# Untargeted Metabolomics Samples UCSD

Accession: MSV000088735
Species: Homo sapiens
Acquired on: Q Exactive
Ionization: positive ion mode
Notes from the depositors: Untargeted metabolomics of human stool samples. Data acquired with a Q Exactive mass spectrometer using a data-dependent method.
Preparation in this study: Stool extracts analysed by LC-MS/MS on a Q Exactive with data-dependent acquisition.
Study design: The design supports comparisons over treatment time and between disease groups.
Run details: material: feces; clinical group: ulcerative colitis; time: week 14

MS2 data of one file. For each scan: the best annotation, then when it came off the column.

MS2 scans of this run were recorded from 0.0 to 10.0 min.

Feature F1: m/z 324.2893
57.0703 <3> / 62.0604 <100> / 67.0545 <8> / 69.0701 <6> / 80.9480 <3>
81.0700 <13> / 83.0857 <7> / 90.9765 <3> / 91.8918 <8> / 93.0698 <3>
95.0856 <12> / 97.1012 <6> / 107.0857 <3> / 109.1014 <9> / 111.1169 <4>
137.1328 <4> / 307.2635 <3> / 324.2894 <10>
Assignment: [M+H]+ of NAE 18:2, C20H37NO2. Retention 6.1 min.
Assigned peaks: 324.2894 = C20H38NO2+ precursor; 137.1328 = C10H17+ (loss of C10H21NO2); 109.1014 = C8H13+; 97.1012 = C7H13+; 95.0856 = C7H11+; 83.0857 = C6H11+; 81.0700 = C6H9+; 69.0701 = C5H9+; 67.0545 = C5H7+; 62.0604 = C2H8NO+

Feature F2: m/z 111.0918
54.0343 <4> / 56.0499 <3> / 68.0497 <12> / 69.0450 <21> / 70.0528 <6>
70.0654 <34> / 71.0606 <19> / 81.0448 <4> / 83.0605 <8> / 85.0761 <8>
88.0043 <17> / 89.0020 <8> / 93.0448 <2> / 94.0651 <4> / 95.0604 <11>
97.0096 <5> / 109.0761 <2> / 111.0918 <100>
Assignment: Composition C6H11N2+; not identified further. Retention 8.1 min.
Assigned peaks: 111.0918 = C6H11N2+ precursor; 95.0604 = C5H7N2+ (loss of CH4); 94.0651 = C6H8N+ (loss of NH3); 85.0761 = C4H9N2+ (loss of C2H2); 83.0605 = C4H7N2+ (loss of C2H4); 81.0448 = C4H5N2+ (loss of C2H6); 71.0606 = C3H7N2+ (loss of C3H4); 70.0654 = C4H8N+ (loss of C2H3N); 69.0450 = C3H5N2+ (loss of C3H6); 68.0497 = C4H6N+ (loss of C2H5N); 56.0499 = C3H6N+ (loss of C3H5N); 54.0343 = C3H4N+ (loss of C3H7N)

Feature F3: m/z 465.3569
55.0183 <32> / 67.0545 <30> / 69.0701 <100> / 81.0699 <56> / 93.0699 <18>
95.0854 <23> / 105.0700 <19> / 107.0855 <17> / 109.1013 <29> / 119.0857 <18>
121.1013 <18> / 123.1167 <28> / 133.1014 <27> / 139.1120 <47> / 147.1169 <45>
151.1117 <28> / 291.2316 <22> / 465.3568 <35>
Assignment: Best ion formula, uncertain: C28H49O5+. Retention 5.6 min.
Assigned peaks: 465.3568 = C28H49O5+ precursor; 291.2316 = C19H31O2+ (loss of C9H18O3); 151.1117 = C10H15O+; 147.1169 = C11H15+; 139.1120 = C9H15O+; 133.1014 = C10H13+; 123.1167 = C9H15+; 121.1013 = C9H13+; 119.0857 = C9H11+; 109.1013 = C8H13+; 107.0855 = C8H11+; 105.0700 = C8H9+; 95.0854 = C7H11+; 93.0699 = C7H9+; 81.0699 = C6H9+; 69.0701 = C5H9+; 67.0545 = C5H7+; 55.0183 = C3H3O+

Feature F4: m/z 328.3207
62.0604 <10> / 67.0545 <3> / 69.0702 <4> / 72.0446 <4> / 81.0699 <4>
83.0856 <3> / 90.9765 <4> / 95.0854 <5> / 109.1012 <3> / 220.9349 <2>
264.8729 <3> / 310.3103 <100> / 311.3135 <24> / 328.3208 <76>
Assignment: C20H42NO2+; most likely C20H41NO2 as [M+H]+. No structure assigned. Retention 5.4 min.
Assigned peaks: 328.3208 = C20H42NO2+ precursor; 310.3103 = C20H40NO+ (loss of H2O); 95.0854 = C7H11+; 81.0699 = C6H9+; 62.0604 = C2H8NO+

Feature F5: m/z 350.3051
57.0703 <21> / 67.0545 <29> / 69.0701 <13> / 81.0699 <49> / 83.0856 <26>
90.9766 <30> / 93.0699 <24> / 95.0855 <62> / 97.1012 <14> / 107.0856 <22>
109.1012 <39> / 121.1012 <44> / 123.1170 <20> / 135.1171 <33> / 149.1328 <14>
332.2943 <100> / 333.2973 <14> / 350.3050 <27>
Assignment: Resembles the [M+H-H2O]+ spectrum of FA 16:1 (m/z 237.2213); the precursor differs by +C6H11NO. That gives C22H40NO2+. The formula is firmer than the structure. Retention 5.6 min.
Assigned peaks: 350.3050 = C22H40NO2+ precursor; 332.2943 = C22H38NO+ (loss of H2O); 149.1328 = C11H17+; 135.1171 = C10H15+; 123.1170 = C9H15+; 121.1012 = C9H13+; 109.1012 = C8H13+; 107.0856 = C8H11+; 97.1012 = C7H13+; 95.0855 = C7H11+; 93.0699 = C7H9+; 83.0856 = C6H11+; 81.0699 = C6H9+; 69.0701 = C5H9+; 67.0545 = C5H7+; 57.0703 = C4H9+

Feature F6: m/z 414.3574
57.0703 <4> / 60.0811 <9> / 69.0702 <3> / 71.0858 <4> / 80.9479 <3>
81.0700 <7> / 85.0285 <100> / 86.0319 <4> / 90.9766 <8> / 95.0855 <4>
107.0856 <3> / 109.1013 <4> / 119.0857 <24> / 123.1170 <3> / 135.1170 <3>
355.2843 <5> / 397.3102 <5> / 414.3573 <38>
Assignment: acylcarnitine; CAR 17:0; C24H47NO4; [M+H]+. Retention 5.5 min.
Assigned peaks: 414.3573 = C24H48NO4+ precursor; 355.2843 = C21H39O4+ (loss of C3H9N); 119.0857 = C9H11+; 95.0855 = C7H11+; 85.0285 = C4H5O2+; 81.0700 = C6H9+; 60.0811 = C3H10N+

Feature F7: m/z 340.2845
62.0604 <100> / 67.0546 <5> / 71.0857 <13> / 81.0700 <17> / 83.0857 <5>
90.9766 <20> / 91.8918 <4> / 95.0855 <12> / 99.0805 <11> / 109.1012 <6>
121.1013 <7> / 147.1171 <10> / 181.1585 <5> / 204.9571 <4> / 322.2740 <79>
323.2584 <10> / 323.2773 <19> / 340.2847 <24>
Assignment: Composition C20H38NO3+; not identified further. Likely class: Organonitrogen compounds. Retention 5.0 min.
Assigned peaks: 340.2847 = C20H38NO3+ precursor; 323.2584 = C20H35O3+ (loss of NH3); 322.2740 = C20H36NO2+ (loss of H2O); 181.1585 = C12H21O+ (loss of C8H17NO2); 147.1171 = C11H15+ (loss of C9H23NO3); 121.1013 = C9H13+; 109.1012 = C8H13+; 99.0805 = C6H11O+; 95.0855 = C7H11+; 83.0857 = C6H11+; 81.0700 = C6H9+; 71.0857 = C5H11+; 67.0546 = C5H7+; 62.0604 = C2H8NO+

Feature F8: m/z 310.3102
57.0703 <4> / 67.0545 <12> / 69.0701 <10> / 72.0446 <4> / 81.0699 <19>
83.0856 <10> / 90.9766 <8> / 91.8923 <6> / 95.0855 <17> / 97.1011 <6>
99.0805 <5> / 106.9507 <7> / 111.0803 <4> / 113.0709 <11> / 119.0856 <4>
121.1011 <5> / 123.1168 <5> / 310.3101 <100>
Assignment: Composition C20H40NO+; not identified further. Retention 5.4 min.
Assigned peaks: 310.3101 = C20H40NO+ precursor; 123.1168 = C9H15+ (loss of C11H25NO); 121.1011 = C9H13+ (loss of C11H27NO); 119.0856 = C9H11+ (loss of C11H29NO); 111.0803 = C7H11O+ (loss of C13H29N); 99.0805 = C6H11O+; 97.1011 = C7H13+; 95.0855 = C7H11+; 83.0856 = C6H11+; 81.0699 = C6H9+; 72.0446 = C3H6NO+; 69.0701 = C5H9+; 67.0545 = C5H7+; 57.0703 = C4H9+

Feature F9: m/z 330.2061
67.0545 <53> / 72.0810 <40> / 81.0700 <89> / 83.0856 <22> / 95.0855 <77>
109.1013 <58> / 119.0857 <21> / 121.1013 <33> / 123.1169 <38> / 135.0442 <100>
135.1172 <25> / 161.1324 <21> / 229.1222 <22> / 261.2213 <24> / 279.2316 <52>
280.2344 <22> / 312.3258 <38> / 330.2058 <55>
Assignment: C20H28NO3+; most likely C20H27NO3 as [M+H]+. No structure assigned. Likely class: Benzodioxoles. Retention 5.3 min.
Assigned peaks: 330.2058 = C20H28NO3+ precursor; 229.1222 = C15H17O2+ (loss of C5H11NO); 161.1324 = C12H17+ (loss of C8H11NO3); 135.1172 = C10H15+ (loss of C10H13NO3); 135.0442 = C8H7O2+ (loss of C12H21NO); 123.1169 = C9H15+; 121.1013 = C9H13+; 119.0857 = C9H11+; 109.1013 = C8H13+; 95.0855 = C7H11+; 83.0856 = C6H11+; 81.0700 = C6H9+; 72.0810 = C4H10N+; 67.0545 = C5H7+
Structure candidates for C20H27NO3 [M+H]+, most likely first: Piperamide-C9:1, O=C(CCCCCCC=Cc1ccc2c(c1)OCO2)N1CCCC1: 0.47; CC(C)CNC(=O)C=CCCCC=CCc1ccc2c(c1)OCO2: 0.03; other: 0.50

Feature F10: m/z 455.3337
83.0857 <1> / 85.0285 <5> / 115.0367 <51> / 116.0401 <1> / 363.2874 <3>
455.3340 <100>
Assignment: C24H48NaO6+; most likely C24H48O6 as [M+Na]+. No structure assigned. Retention 5.9 min.
Assigned peaks: 455.3340 = C24H48NaO6+ precursor; 363.2874 = C21H40NaO3+ (loss of C3H8O3); 115.0367 = C3H8NaO3+; 85.0285 = C4H5O2+

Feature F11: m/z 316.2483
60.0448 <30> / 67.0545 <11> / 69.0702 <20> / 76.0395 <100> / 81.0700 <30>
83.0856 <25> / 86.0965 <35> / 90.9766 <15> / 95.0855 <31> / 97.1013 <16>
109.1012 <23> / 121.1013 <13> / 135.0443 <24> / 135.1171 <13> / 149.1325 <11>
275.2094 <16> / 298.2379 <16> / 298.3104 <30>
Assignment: Composition C17H34NO4+; not identified further. Likely class: Carboxylic acids and derivatives. Retention 5.2 min.
Assigned peaks: 298.2379 = C17H32NO3+ (loss of H2O); 149.1325 = C11H17+ (loss of C6H17NO4); 135.1171 = C10H15+ (loss of C7H19NO4); 135.0443 = C8H7O2+ (loss of C9H27NO2); 121.1013 = C9H13+ (loss of C8H21NO4); 109.1012 = C8H13+; 97.1013 = C7H13+; 95.0855 = C7H11+; 86.0965 = C5H12N+; 83.0856 = C6H11+; 81.0700 = C6H9+; 76.0395 = C2H6NO2+; 69.0702 = C5H9+; 67.0545 = C5H7+; 60.0448 = C2H6NO+

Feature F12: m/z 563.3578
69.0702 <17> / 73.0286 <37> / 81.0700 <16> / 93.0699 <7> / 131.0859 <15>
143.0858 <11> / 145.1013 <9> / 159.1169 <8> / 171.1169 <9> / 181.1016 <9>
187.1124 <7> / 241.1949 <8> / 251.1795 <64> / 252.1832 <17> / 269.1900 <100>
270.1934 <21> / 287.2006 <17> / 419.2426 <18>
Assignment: C32H51O8+; most likely C32H50O8 as [M+H]+. No structure assigned. Likely class: Steroids and steroid derivatives. Retention 4.9 min.
Assigned peaks: 419.2426 = C24H35O6+ (loss of C8H16O2); 287.2006 = C19H27O2+; 269.1900 = C19H25O+; 251.1795 = C19H23+; 241.1949 = C18H25+; 187.1124 = C13H15O+; 181.1016 = C14H13+; 171.1169 = C13H15+; 159.1169 = C12H15+; 145.1013 = C11H13+; 143.0858 = C11H11+; 131.0859 = C10H11+; 93.0699 = C7H9+; 81.0700 = C6H9+; 73.0286 = C3H5O2+; 69.0702 = C5H9+
Structure candidates for C32H50O8 [M+H]+, most likely first: CC1CCC2(OC1)OC1CC3C4CC=C5CC(O)CC(OC6OCC(O)C(O)C6O)C5(C)C4CCC3(C)C1C2C (in silico): 0.07; CC1CCC2(OC1)OC1CC3C4CC=C5CC(OC6OCC(O)C(O)C6O)CC(O)C5(C)C4CCC3(C)C1C2C (in silico): 0.03; other: 0.90

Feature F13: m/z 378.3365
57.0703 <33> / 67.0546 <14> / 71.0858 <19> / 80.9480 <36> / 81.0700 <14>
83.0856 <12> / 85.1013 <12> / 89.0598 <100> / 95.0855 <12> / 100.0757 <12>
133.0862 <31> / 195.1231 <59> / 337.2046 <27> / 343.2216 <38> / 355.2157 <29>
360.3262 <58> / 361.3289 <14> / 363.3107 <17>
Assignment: Composition C24H44NO2+; not identified further. Retention 6.1 min.
Assigned peaks: 360.3262 = C24H42NO+ (loss of H2O); 100.0757 = C5H10NO+; 95.0855 = C7H11+; 85.1013 = C6H13+; 83.0856 = C6H11+; 81.0700 = C6H9+; 71.0858 = C5H11+; 67.0546 = C5H7+; 57.0703 = C4H9+

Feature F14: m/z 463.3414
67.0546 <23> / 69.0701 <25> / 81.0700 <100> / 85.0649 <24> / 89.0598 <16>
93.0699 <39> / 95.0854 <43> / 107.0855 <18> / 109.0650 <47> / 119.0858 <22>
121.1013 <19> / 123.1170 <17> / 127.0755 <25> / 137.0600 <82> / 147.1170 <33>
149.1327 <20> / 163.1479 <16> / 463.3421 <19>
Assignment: Composition C28H47O5+; not identified further. Retention 5.7 min.
Assigned peaks: 463.3421 = C28H47O5+ precursor; 163.1479 = C12H19+; 149.1327 = C11H17+; 147.1170 = C11H15+; 137.0600 = C8H9O2+; 127.0755 = C7H11O2+; 123.1170 = C9H15+; 121.1013 = C9H13+; 119.0858 = C9H11+; 109.0650 = C7H9O+; 107.0855 = C8H11+; 95.0854 = C7H11+; 93.0699 = C7H9+; 85.0649 = C5H9O+; 81.0700 = C6H9+; 69.0701 = C5H9+; 67.0546 = C5H7+

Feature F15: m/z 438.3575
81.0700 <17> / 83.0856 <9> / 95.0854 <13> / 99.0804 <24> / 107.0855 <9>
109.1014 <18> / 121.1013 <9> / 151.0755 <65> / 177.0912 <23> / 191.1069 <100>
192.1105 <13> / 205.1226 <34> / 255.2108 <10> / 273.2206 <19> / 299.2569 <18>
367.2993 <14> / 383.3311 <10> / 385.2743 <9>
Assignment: C26H48NO4+; most likely C26H44O4 as [M+NH4]+. No structure assigned. Retention 5.0 min.
Assigned peaks: 367.2993 = C26H39O+ (loss of H9NO3); 205.1226 = C13H17O2+; 191.1069 = C12H15O2+; 177.0912 = C11H13O2+; 151.0755 = C9H11O2+; 121.1013 = C9H13+; 109.1014 = C8H13+; 107.0855 = C8H11+; 99.0804 = C6H11O+; 95.0854 = C7H11+; 83.0856 = C6H11+; 81.0700 = C6H9+

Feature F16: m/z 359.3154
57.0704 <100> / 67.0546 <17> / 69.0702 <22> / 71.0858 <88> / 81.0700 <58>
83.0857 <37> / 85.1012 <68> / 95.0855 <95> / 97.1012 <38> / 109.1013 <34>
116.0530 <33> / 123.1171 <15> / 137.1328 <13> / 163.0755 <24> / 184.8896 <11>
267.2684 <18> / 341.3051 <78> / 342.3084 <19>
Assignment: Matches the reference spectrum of MG 18:0: C21H42O4, ion [M+H]+. Branching and the place of the chain on the backbone are not determined. (monoacylglycerol). Retention 7.1 min.
Assigned peaks: 341.3051 = C21H41O3+ (loss of H2O); 267.2684 = C18H35O+ (loss of C3H8O3); 137.1328 = C10H17+; 123.1171 = C9H15+; 109.1013 = C8H13+; 97.1012 = C7H13+; 95.0855 = C7H11+; 85.1012 = C6H13+; 83.0857 = C6H11+; 81.0700 = C6H9+; 71.0858 = C5H11+; 69.0702 = C5H9+; 67.0546 = C5H7+; 57.0704 = C4H9+

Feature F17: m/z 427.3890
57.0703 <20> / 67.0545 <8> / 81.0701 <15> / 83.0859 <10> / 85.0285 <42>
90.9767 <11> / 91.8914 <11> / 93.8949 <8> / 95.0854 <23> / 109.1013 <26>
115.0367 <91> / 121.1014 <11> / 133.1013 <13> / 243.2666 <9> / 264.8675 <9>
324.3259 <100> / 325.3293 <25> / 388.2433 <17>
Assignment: Composition C25H51N2O3+; not identified further. Likely class: Carboxylic acids and derivatives. Retention 5.8 min.
Assigned peaks: 324.3259 = C21H42NO+ (loss of C4H9NO2); 133.1013 = C10H13+; 121.1014 = C9H13+; 109.1013 = C8H13+; 95.0854 = C7H11+; 85.0285 = C4H5O2+; 83.0859 = C6H11+; 81.0701 = C6H9+; 67.0545 = C5H7+; 57.0703 = C4H9+
Structure candidates for C25H50N2O3 [M+H]+, most likely first: carboxymethyl-dimethyl-[3-(octadecanoylamino)propyl]azanium, CCCCCCCCCCCCCCCCCC(=O)NCCC[N+](C)(C)CC(=O)[O-]: 0.53; CC(C)CCCCCCCCCCCCCCC(=O)NCCC[N+](C)(C)CC(=O)[O-]: 0.05; other: 0.42

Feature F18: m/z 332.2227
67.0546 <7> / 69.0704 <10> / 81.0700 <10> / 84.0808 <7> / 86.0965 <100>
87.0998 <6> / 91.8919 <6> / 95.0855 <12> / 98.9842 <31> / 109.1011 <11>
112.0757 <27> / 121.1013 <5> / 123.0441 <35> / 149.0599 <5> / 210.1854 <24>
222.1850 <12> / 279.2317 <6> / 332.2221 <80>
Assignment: Composition C20H30NO3+; not identified further. Retention 4.6 min.
Assigned peaks: 332.2221 = C20H30NO3+ precursor; 222.1850 = C14H24NO+ (loss of C6H6O2); 210.1854 = C13H24NO+ (loss of C7H6O2); 149.0599 = C9H9O2+ (loss of C11H21NO); 123.0441 = C7H7O2+; 121.1013 = C9H13+; 112.0757 = C6H10NO+; 109.1011 = C8H13+; 95.0855 = C7H11+; 86.0965 = C5H12N+; 84.0808 = C5H10N+; 81.0700 = C6H9+; 69.0704 = C5H9+; 67.0546 = C5H7+

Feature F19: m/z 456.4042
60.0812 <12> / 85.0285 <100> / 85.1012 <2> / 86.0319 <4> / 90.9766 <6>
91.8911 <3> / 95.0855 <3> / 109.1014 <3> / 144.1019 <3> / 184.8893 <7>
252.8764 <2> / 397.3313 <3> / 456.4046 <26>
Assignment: acylcarnitine; CAR 20:0; C27H53NO4; [M+H]+. Retention 6.3 min.
Assigned peaks: 456.4046 = C27H54NO4+ precursor; 85.0285 = C4H5O2+; 60.0812 = C3H10N+

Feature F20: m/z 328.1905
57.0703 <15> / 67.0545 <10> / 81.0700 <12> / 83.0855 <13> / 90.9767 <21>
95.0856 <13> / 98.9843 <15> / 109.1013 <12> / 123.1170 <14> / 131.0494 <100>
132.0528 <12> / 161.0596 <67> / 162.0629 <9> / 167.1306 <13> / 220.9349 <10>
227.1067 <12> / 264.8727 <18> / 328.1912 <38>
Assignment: Composition C20H26NO3+; not identified further. Likely class: Benzodioxoles. Retention 5.2 min.
Assigned peaks: 328.1912 = C20H26NO3+ precursor; 227.1067 = C15H15O2+ (loss of C5H11NO); 161.0596 = C10H9O2+ (loss of C10H17NO); 131.0494 = C9H7O+ (loss of C11H19NO2); 123.1170 = C9H15+; 109.1013 = C8H13+; 95.0856 = C7H11+; 83.0855 = C6H11+; 81.0700 = C6H9+; 67.0545 = C5H7+; 57.0703 = C4H9+

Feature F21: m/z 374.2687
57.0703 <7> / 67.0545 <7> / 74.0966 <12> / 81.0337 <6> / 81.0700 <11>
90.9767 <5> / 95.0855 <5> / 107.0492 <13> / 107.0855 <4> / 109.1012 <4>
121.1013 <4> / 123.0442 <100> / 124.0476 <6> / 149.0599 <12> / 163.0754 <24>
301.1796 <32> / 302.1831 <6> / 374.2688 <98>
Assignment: C23H36NO3+; most likely C23H35NO3 as [M+H]+. No structure assigned. Likely class: Phenols. Retention 5.3 min.
Assigned peaks: 374.2688 = C23H36NO3+ precursor; 301.1796 = C19H25O3+ (loss of C4H11N); 163.0754 = C10H11O2+; 149.0599 = C9H9O2+; 123.0442 = C7H7O2+; 121.1013 = C9H13+; 109.1012 = C8H13+; 107.0855 = C8H11+; 107.0492 = C7H7O+; 95.0855 = C7H11+; 81.0700 = C6H9+; 81.0337 = C5H5O+; 74.0966 = C4H12N+; 67.0545 = C5H7+; 57.0703 = C4H9+
Structure candidates for C23H35NO3 [M+H]+, most likely first: CC(C)CNC(=O)C=CC=CCCCCCCCCc1ccc(O)c(O)c1 (in silico): 0.20; other: 0.80
